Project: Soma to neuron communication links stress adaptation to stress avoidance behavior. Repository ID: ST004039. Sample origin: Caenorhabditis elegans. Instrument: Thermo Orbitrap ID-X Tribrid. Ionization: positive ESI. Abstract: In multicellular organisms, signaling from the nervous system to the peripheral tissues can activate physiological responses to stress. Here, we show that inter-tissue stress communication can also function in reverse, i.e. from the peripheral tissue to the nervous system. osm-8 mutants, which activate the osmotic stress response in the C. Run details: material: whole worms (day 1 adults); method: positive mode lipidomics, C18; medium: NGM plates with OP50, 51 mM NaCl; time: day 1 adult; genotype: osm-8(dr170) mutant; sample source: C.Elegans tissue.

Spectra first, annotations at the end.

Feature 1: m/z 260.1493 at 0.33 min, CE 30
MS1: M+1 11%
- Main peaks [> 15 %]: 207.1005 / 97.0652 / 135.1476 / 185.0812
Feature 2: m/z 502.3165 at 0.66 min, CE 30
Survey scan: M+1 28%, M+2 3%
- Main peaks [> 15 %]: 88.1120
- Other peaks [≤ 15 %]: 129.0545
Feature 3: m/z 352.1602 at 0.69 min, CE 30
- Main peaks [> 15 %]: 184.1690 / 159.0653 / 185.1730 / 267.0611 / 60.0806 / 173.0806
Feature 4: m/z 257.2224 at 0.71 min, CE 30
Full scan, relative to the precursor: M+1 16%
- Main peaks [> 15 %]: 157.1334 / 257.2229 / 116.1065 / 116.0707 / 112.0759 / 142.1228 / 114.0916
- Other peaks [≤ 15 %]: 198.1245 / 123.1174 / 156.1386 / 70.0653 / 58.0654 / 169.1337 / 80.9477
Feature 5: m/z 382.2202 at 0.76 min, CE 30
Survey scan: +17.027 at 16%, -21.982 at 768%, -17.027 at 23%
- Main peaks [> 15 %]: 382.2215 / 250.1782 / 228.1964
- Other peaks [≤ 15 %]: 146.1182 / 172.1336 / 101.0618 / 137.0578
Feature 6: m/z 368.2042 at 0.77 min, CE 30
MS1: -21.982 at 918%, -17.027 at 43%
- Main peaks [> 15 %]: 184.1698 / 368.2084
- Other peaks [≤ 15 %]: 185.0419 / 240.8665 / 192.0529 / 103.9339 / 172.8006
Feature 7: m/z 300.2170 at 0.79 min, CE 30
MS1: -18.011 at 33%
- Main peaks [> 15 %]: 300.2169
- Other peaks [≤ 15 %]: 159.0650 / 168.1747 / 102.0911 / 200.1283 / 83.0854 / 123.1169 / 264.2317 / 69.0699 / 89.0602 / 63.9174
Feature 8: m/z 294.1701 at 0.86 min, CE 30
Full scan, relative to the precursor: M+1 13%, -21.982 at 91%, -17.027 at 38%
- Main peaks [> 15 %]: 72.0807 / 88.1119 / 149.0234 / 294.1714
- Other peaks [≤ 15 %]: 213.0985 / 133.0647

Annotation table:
1 (260.1493): The ion is C12H22NO5+.
2 (502.3165): The ion is best explained as C29H44NO6+.
3 (352.1602): The ion is C14H26NO9+. (p = 0.94)
4 (257.2224): The ion is C14H29N2O2+. (p = 0.91)
5 (382.2202): The ion is C18H33NNaO6+. Another ion of the same compound would help confirm this. (p = 0.94)
6 (368.2042): Likely formula C17H31NO6 ([M+Na]+, ion C17H31NNaO6+). Another ion of the same compound would help confirm this. (p = 0.92)
7 (300.2170): Tentative composition C16H30NO4+. (p = 0.74)
8 (294.1701): The ion is C16H24NO4+. Another ion of the same compound would help confirm this.
